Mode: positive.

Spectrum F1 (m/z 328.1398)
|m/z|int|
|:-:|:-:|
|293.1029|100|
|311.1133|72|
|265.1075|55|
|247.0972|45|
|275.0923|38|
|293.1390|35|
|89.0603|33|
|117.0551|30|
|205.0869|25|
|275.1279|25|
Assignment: C15H22NO7+; most likely C15H18O7 as [M+NH4]+. No structure assigned. Elutes at 3.1 min.
Assigned peaks: m/z 311.1133 C15H19O7+; m/z 293.1029 C15H17O6+; m/z 275.0923 C15H15O5+; m/z 265.1075 C14H17O5+; m/z 247.0972 C14H15O4+; m/z 205.0869 C12H13O3+; m/z 117.0551 C5H9O3+; m/z 89.0603 C4H9O2+

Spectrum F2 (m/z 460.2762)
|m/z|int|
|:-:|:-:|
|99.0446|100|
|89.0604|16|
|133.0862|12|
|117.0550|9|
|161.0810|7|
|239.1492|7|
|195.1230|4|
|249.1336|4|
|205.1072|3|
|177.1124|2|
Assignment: C19H42NO11+; most likely C19H38O11 as [M+NH4]+. No structure assigned. Elutes at 3.1 min.
Assigned peaks: m/z 249.1336 C11H21O6+; m/z 239.1492 C10H23O6+; m/z 195.1230 C8H19O5+; m/z 161.0810 C7H13O4+; m/z 133.0862 C6H13O3+; m/z 117.0550 C5H9O3+; m/z 99.0446 C5H7O2+; m/z 89.0604 C4H9O2+
Chance of each structure for C19H38O11 [M+NH4]+: O=C(O)CCOCCOCCOCCOCCOCCOCCOCCOCCO (0.20); O=C(CCOCCOCCOCCOCCO)OCCOCCOCCOCCO (in silico) (0.15); something else (0.65)

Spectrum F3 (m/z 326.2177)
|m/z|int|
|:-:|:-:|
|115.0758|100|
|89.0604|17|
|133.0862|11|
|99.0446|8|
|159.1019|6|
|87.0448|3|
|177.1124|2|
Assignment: C14H32NO7+; most likely C14H28O7 as [M+NH4]+. No structure assigned. Elutes at 3.2 min.
Assigned peaks: m/z 159.1019 C8H15O3+; m/z 133.0862 C6H13O3+; m/z 115.0758 C6H11O2+; m/z 99.0446 C5H7O2+; m/z 89.0604 C4H9O2+
Chance of each structure for C14H28O7 [M+NH4]+: CC(=O)CCOCCOCCOCCOCCOCCO (0.41); C=COCCOCCOCCOCCOCCOCCO (0.26); CCCC(=O)OCCOCCOCCOCCOCCO (0.03); something else (0.30)

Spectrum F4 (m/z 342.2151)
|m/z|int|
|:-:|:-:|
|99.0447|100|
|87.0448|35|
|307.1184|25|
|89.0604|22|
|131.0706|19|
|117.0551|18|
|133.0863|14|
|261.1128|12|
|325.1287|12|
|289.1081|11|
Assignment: C14H32NO8+; most likely C14H28O8 as [M+NH4]+. No structure assigned. Elutes at 3.2 min.
Assigned peaks: m/z 133.0863 C6H13O3+; m/z 131.0706 C6H11O3+; m/z 117.0551 C5H9O3+; m/z 99.0447 C5H7O2+; m/z 89.0604 C4H9O2+; m/z 87.0448 C4H7O2+
Chance of each structure for C14H28O8 [M+NH4]+: COC(=O)CCOCCOCCOCCOCCOCCO (0.23); something else (0.77)

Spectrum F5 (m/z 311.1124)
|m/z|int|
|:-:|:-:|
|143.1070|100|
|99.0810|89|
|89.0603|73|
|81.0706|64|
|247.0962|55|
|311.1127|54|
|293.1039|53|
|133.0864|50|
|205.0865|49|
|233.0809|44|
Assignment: C15H19O7+; most likely C15H18O7 as [M+H]+. No structure assigned. Elutes at 3.2 min.
Assigned peaks: m/z 311.1127 C15H19O7+ precursor; m/z 293.1039 C15H17O6+; m/z 247.0962 C14H15O4+; m/z 233.0809 C13H13O4+; m/z 205.0865 C12H13O3+; m/z 143.1070 C8H15O2+; m/z 133.0864 C6H13O3+; m/z 99.0810 C6H11O+; m/z 89.0603 C4H9O2+; m/z 81.0706 C6H9+

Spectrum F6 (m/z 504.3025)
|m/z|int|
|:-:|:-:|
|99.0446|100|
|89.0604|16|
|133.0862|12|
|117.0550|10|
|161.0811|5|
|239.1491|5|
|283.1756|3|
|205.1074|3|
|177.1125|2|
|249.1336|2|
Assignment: C21H46NO12+; most likely C21H42O12 as [M+NH4]+. No structure assigned. Likely class: Carboxylic acids and derivatives. Elutes at 3.2 min.
Assigned peaks: m/z 239.1491 C10H23O6+; m/z 161.0811 C7H13O4+; m/z 133.0862 C6H13O3+; m/z 117.0550 C5H9O3+; m/z 99.0446 C5H7O2+; m/z 89.0604 C4H9O2+
Chance of each structure for C21H42O12 [M+NH4]+: O=C(O)CCOCCOCCOCCOCCOCCOCCOCCOCCOCCO (0.26); O=C(CCOCCOCCOCCOCCOCCOCCOCCOCCO)OCCO (in silico) (0.07); something else (0.67)

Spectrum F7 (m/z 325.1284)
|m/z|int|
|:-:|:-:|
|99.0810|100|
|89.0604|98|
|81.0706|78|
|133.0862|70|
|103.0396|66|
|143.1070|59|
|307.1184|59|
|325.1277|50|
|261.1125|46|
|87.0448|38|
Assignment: C16H21O7+; most likely C16H20O7 as [M+H]+. No structure assigned. Elutes at 3.2 min.
Assigned peaks: m/z 325.1277 C16H21O7+ precursor; m/z 307.1184 C16H19O6+; m/z 261.1125 C15H17O4+; m/z 143.1070 C8H15O2+; m/z 133.0862 C6H13O3+; m/z 103.0396 C4H7O3+; m/z 99.0810 C6H11O+; m/z 89.0604 C4H9O2+; m/z 87.0448 C4H7O2+; m/z 81.0706 C6H9+

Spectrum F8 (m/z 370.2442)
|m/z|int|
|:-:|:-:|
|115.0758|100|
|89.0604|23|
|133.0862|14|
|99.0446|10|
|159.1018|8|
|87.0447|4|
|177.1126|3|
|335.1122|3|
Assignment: C16H36NO8+; most likely C16H32O8 as [M+NH4]+. No structure assigned. Elutes at 3.3 min.
Assigned peaks: m/z 159.1018 C8H15O3+; m/z 133.0862 C6H13O3+; m/z 115.0758 C6H11O2+; m/z 99.0446 C5H7O2+; m/z 89.0604 C4H9O2+; m/z 87.0447 C4H7O2+

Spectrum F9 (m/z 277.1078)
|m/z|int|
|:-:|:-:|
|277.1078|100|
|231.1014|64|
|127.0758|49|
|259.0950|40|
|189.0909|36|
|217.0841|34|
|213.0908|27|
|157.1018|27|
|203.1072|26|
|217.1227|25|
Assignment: The ion is C15H17O5+. This ion alone may not settle the call. Elutes at 3.3 min.
Assigned peaks: m/z 277.1078 C15H17O5+ precursor; m/z 231.1014 C14H15O3+; m/z 213.0908 C14H13O2+; m/z 203.1072 C13H15O2+; m/z 189.0909 C12H13O2+; m/z 157.1018 C12H13+; m/z 127.0758 C7H11O2+

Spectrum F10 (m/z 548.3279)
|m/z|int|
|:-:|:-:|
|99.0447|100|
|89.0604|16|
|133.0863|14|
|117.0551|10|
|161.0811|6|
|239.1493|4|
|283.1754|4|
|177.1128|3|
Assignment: C23H50NO13+; most likely C23H46O13 as [M+NH4]+. No structure assigned. Elutes at 3.3 min.
Assigned peaks: m/z 161.0811 C7H13O4+; m/z 133.0863 C6H13O3+; m/z 117.0551 C5H9O3+; m/z 99.0447 C5H7O2+; m/z 89.0604 C4H9O2+
Chance of each structure for C23H46O13 [M+NH4]+: O=C(O)CCOCCOCCOCCOCCOCCOCCOCCOCCOCCOCCO (0.13); O=C(CCOCCOCCOCCOCCOCCOCCOCCOCCOCCO)OCCO (in silico) (0.08); something else (0.79)

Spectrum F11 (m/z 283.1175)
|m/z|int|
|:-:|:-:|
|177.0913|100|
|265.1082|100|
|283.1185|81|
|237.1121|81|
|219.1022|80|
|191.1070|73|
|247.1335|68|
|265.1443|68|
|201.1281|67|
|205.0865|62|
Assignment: The ion is C14H19O6+. Elutes at 3.3 min.
Assigned peaks: m/z 283.1185 C14H19O6+ precursor; m/z 265.1082 C14H17O5+; m/z 237.1121 C13H17O4+; m/z 219.1022 C13H15O3+; m/z 205.0865 C12H13O3+; m/z 191.1070 C12H15O2+; m/z 177.0913 C11H13O2+

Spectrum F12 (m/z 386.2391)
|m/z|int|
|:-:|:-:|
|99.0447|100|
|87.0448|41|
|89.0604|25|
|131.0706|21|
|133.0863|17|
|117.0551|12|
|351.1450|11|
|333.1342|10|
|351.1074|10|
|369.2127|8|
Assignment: C16H36NO9+; most likely C16H32O9 as [M+NH4]+. No structure assigned. Elutes at 3.3 min.
Assigned peaks: m/z 369.2127 C16H33O9+; m/z 133.0863 C6H13O3+; m/z 131.0706 C6H11O3+; m/z 117.0551 C5H9O3+; m/z 99.0447 C5H7O2+; m/z 89.0604 C4H9O2+; m/z 87.0448 C4H7O2+
Chance of each structure for C16H32O9 [M+NH4]+: COC(=O)CCOCCOCCOCCOCCOCCOCCO (0.27); something else (0.73)

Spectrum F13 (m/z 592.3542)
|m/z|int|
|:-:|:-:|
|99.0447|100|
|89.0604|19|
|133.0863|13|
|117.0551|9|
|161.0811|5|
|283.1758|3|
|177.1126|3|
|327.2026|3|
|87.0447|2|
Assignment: C25H54NO14+; most likely C25H50O14 as [M+NH4]+. No structure assigned. Elutes at 3.3 min.
Assigned peaks: m/z 161.0811 C7H13O4+; m/z 133.0863 C6H13O3+; m/z 117.0551 C5H9O3+; m/z 99.0447 C5H7O2+; m/z 89.0604 C4H9O2+
Chance of each structure for C25H50O14 [M+NH4]+: O=C(O)CCOCCOCCOCCOCCOCCOCCOCCOCCOCCOCCOCCO (0.09); COC(=O)COCCOCCOCCOCCOCCOCCOCCOCCOCCOCCOCCO (0.04); O=C(CCOCCOCCOCCOCCOCCOCCO)OCCOCCOCCOCCOCCO (in silico) (0.03); something else (0.84)

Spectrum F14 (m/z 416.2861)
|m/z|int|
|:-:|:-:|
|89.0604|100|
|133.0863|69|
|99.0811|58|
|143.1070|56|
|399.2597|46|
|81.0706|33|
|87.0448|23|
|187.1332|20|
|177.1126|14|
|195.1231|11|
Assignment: C18H42NO9+; most likely C18H38O9 as [M+NH4]+. No structure assigned. Elutes at 3.4 min.
Assigned peaks: m/z 399.2597 C18H39O9+; m/z 195.1231 C8H19O5+; m/z 187.1332 C10H19O3+; m/z 177.1126 C8H17O4+; m/z 143.1070 C8H15O2+; m/z 133.0863 C6H13O3+; m/z 99.0811 C6H11O+; m/z 89.0604 C4H9O2+; m/z 87.0448 C4H7O2+; m/z 81.0706 C6H9+

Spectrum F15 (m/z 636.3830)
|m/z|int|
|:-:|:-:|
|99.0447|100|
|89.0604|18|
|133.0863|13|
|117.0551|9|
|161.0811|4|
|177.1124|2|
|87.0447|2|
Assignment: C27H58NO15+; most likely C27H54O15 as [M+NH4]+. No structure assigned. Elutes at 3.4 min.
Assigned peaks: m/z 161.0811 C7H13O4+; m/z 133.0863 C6H13O3+; m/z 117.0551 C5H9O3+; m/z 99.0447 C5H7O2+; m/z 89.0604 C4H9O2+
Chance of each structure for C27H54O15 [M+NH4]+: O=C(O)CCOCCOCCOCCOCCOCCOCCOCCOCCOCCOCCOCCOCCO (0.30); O=C(CCOCCOCCOCCOCCOCCOCCO)OCCOCCOCCOCCOCCOCCO (in silico) (0.04); O=C(CCOCCOCCOCCOCCOCCOCCOCCOCCOCCOCCOCCO)OCCO (in silico) (0.03); something else (0.63)

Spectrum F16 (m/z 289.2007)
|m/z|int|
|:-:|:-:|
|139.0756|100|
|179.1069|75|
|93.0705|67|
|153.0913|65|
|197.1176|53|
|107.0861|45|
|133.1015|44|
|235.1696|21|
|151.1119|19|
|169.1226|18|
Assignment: The ion is C15H29O5+. Elutes at 3.4 min.
Assigned peaks: m/z 235.1696 C15H23O2+; m/z 169.1226 C10H17O2+; m/z 153.0913 C9H13O2+; m/z 151.1119 C10H15O+; m/z 139.0756 C8H11O2+; m/z 133.1015 C10H13+; m/z 107.0861 C8H11+; m/z 93.0705 C7H9+

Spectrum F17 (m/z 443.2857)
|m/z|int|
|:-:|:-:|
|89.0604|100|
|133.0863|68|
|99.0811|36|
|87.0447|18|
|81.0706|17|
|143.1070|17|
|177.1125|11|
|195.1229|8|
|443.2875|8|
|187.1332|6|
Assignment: C20H43O10+; most likely C20H42O10 as [M+H]+. No structure assigned. Elutes at 3.4 min.
Assigned peaks: m/z 443.2875 C20H43O10+ precursor; m/z 195.1229 C8H19O5+; m/z 187.1332 C10H19O3+; m/z 177.1125 C8H17O4+; m/z 143.1070 C8H15O2+; m/z 133.0863 C6H13O3+; m/z 99.0811 C6H11O+; m/z 89.0604 C4H9O2+; m/z 87.0447 C4H7O2+; m/z 81.0706 C6H9+
Chance of each structure for C20H42O10 [M+H]+: CCC(CO)(COCCOCCOCCO)COCCOCCOCCOCCO (in silico) (0.08); CCC(COCCOCCO)(COCCOCCO)COCCOCCOCCO (0.07); CCC(O)COCCOCCOCCOCCOCCOCCOCCOCCO (0.04); OCCOCCOCCOCCOCCCCC(O)COCCOCCOCCO (in silico) (0.03); something else (0.78)

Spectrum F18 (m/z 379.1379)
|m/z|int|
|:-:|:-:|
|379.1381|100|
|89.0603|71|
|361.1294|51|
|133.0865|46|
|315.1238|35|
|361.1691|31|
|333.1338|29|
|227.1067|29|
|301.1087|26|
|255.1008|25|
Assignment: The ion is C19H23O8+. Elutes at 3.4 min.
Assigned peaks: m/z 379.1381 C19H23O8+ precursor; m/z 361.1294 C19H21O7+; m/z 333.1338 C18H21O6+; m/z 315.1238 C18H19O5+; m/z 301.1087 C17H17O5+; m/z 227.1067 C15H15O2+; m/z 133.0865 C6H13O3+; m/z 89.0603 C4H9O2+

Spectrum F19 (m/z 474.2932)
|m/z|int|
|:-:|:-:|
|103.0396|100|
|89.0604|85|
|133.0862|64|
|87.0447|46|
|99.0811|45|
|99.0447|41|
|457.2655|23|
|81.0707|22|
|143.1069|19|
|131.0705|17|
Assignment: C20H44NO11+; most likely C20H40O11 as [M+NH4]+. No structure assigned. Elutes at 3.5 min.
Assigned peaks: m/z 457.2655 C20H41O11+; m/z 143.1069 C8H15O2+; m/z 133.0862 C6H13O3+; m/z 131.0705 C6H11O3+; m/z 103.0396 C4H7O3+; m/z 99.0811 C6H11O+; m/z 99.0447 C5H7O2+; m/z 89.0604 C4H9O2+; m/z 87.0447 C4H7O2+; m/z 81.0707 C6H9+

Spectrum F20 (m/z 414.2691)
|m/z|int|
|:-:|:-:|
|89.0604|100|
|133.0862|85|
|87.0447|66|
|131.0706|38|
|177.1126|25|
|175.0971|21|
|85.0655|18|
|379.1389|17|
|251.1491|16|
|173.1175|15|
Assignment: C18H40NO9+; most likely C18H36O9 as [M+NH4]+. No structure assigned. Elutes at 3.5 min.
Assigned peaks: m/z 251.1491 C11H23O6+; m/z 177.1126 C8H17O4+; m/z 175.0971 C8H15O4+; m/z 173.1175 C9H17O3+; m/z 133.0862 C6H13O3+; m/z 131.0706 C6H11O3+; m/z 89.0604 C4H9O2+; m/z 87.0447 C4H7O2+; m/z 85.0655 C5H9O+

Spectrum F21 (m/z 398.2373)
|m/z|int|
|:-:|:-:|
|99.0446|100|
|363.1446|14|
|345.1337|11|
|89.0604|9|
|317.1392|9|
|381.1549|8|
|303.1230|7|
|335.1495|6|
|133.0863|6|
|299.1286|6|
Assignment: C17H36NO9+; most likely C17H32O9 as [M+NH4]+. No structure assigned. Elutes at 3.5 min.
Assigned peaks: m/z 133.0863 C6H13O3+; m/z 99.0446 C5H7O2+; m/z 89.0604 C4H9O2+
Chance of each structure for C17H32O9 [M+NH4]+: C=CC(=O)OCCOCCOCCOCCOCCOCCOCCO (0.44); something else (0.56)

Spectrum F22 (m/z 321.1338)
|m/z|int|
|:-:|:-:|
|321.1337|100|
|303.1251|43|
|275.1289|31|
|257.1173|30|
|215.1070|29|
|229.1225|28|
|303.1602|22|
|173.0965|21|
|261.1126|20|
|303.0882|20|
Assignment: The ion is C17H21O6+. Elutes at 3.5 min.
Assigned peaks: m/z 321.1337 C17H21O6+ precursor; m/z 303.1251 C17H19O5+; m/z 275.1289 C16H19O4+; m/z 261.1126 C15H17O4+; m/z 257.1173 C16H17O3+; m/z 229.1225 C15H17O2+; m/z 215.1070 C14H15O2+; m/z 173.0965 C12H13O+

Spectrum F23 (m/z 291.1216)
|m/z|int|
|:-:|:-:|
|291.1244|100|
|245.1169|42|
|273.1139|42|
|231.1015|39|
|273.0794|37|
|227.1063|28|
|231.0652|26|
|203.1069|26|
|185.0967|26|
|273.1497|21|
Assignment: The ion is C16H19O5+. Elutes at 3.5 min.
Assigned peaks: m/z 291.1244 C16H19O5+ precursor; m/z 273.1139 C16H17O4+; m/z 245.1169 C15H17O3+; m/z 231.1015 C14H15O3+; m/z 231.0652 C13H11O4+; m/z 227.1063 C15H15O2+; m/z 203.1069 C13H15O2+; m/z 185.0967 C13H13O+

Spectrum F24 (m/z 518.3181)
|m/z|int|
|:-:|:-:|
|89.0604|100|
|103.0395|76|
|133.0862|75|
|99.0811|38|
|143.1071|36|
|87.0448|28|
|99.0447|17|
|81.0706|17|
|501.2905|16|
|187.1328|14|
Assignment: C22H48NO12+; most likely C22H44O12 as [M+NH4]+. No structure assigned. Elutes at 3.5 min.
Assigned peaks: m/z 501.2905 C22H45O12+; m/z 187.1328 C10H19O3+; m/z 143.1071 C8H15O2+; m/z 133.0862 C6H13O3+; m/z 103.0395 C4H7O3+; m/z 99.0811 C6H11O+; m/z 99.0447 C5H7O2+; m/z 89.0604 C4H9O2+; m/z 87.0448 C4H7O2+; m/z 81.0706 C6H9+

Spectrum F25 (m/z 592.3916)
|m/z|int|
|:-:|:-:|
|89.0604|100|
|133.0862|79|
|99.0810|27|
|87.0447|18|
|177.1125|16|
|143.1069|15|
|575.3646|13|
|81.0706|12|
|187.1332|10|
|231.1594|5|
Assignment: C26H58NO13+; most likely C26H54O13 as [M+NH4]+. No structure assigned. Likely class: Organooxygen compounds. Elutes at 3.6 min.
Assigned peaks: m/z 575.3646 C26H55O13+; m/z 231.1594 C12H23O4+; m/z 187.1332 C10H19O3+; m/z 177.1125 C8H17O4+; m/z 143.1069 C8H15O2+; m/z 133.0862 C6H13O3+; m/z 99.0810 C6H11O+; m/z 89.0604 C4H9O2+; m/z 87.0447 C4H7O2+; m/z 81.0706 C6H9+

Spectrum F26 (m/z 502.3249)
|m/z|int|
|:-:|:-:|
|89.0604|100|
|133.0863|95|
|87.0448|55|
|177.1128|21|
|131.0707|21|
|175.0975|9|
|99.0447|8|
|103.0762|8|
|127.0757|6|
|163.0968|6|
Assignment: The ion is C22H48NO11+. Elutes at 3.6 min.
Assigned peaks: m/z 177.1128 C8H17O4+; m/z 175.0975 C8H15O4+; m/z 163.0968 C7H15O4+; m/z 133.0863 C6H13O3+; m/z 131.0707 C6H11O3+; m/z 127.0757 C7H11O2+; m/z 103.0762 C5H11O2+; m/z 99.0447 C5H7O2+; m/z 89.0604 C4H9O2+; m/z 87.0448 C4H7O2+
Chance of each structure: NCCOCCOCCOCCOCCOCCOCCOCCOCCOCCOCCO as [M+H]+ (0.14); C=COCCOCCOCCOCCOCCOCCOCCOCCOCCOCCO as [M+NH4]+ (0.14); 1,4,7,10,13,16,19,22,25,28,31-undecaoxacyclotritriacontane, C1COCCOCCOCCOCCOCCOCCOCCOCCOCCOCCO1 as [M+NH4]+ (0.06); CC(C)(C)OC(=O)COCCOCCOCCOCCOCCOCCOCCOCCO as [M+NH4]+ (0.03); something else (0.63)

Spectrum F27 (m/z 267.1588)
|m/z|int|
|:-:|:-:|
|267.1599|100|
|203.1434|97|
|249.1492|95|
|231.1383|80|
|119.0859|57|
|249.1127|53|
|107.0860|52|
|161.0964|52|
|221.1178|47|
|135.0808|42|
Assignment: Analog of parthenolide (C=C1C(=O)OC2C1CCC(C)=CCCC1(C)OC21); mass difference +18.0106, +H2O. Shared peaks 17, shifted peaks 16. That gives C15H23O4+. The link is tentative. Elutes at 3.7 min.
Assigned peaks: m/z 267.1599 C15H23O4+ precursor; m/z 249.1492 C15H21O3+; m/z 231.1383 C15H19O2+; m/z 221.1178 C13H17O3+; m/z 203.1434 C14H19O+; m/z 161.0964 C11H13O+; m/z 135.0808 C9H11O+; m/z 119.0859 C9H11+; m/z 107.0860 C8H11+

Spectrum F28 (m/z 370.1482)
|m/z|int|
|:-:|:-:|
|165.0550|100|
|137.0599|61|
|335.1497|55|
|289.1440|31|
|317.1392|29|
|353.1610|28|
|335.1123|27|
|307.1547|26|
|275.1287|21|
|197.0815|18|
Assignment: C17H24NO8+; most likely C17H20O8 as [M+NH4]+. No structure assigned. Elutes at 3.7 min.
Assigned peaks: m/z 335.1123 C17H19O7+; m/z 275.1287 C16H19O4+; m/z 197.0815 C10H13O4+; m/z 165.0550 C9H9O3+; m/z 137.0599 C8H9O2+

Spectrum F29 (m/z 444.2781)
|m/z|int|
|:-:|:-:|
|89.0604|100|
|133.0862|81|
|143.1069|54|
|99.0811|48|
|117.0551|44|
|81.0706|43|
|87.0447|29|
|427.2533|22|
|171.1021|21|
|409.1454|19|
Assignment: C19H42NO10+; most likely C19H38O10 as [M+NH4]+. No structure assigned. Elutes at 3.7 min.
Assigned peaks: m/z 427.2533 C19H39O10+; m/z 171.1021 C9H15O3+; m/z 143.1069 C8H15O2+; m/z 133.0862 C6H13O3+; m/z 117.0551 C5H9O3+; m/z 99.0811 C6H11O+; m/z 89.0604 C4H9O2+; m/z 87.0447 C4H7O2+; m/z 81.0706 C6H9+

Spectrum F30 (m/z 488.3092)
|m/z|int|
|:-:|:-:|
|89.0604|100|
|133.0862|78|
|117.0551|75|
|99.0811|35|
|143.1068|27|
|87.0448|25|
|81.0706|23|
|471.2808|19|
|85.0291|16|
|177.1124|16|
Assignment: C21H46NO11+; most likely C21H42O11 as [M+NH4]+. No structure assigned. Elutes at 3.8 min.
Assigned peaks: m/z 471.2808 C21H43O11+; m/z 177.1124 C8H17O4+; m/z 143.1068 C8H15O2+; m/z 133.0862 C6H13O3+; m/z 117.0551 C5H9O3+; m/z 99.0811 C6H11O+; m/z 89.0604 C4H9O2+; m/z 87.0448 C4H7O2+; m/z 85.0291 C4H5O2+; m/z 81.0706 C6H9+

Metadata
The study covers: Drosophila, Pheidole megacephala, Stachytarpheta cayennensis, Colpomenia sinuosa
Acquired on: Q Exactive
Preparation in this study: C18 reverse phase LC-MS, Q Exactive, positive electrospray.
Sample: material: seawater dissolved organic matter; method: C18 reverse phase, positive mode, Q Exactive; extract: methanol (100%); latitude and longitude as deposited: 21.59 N, 157.96 W
Title: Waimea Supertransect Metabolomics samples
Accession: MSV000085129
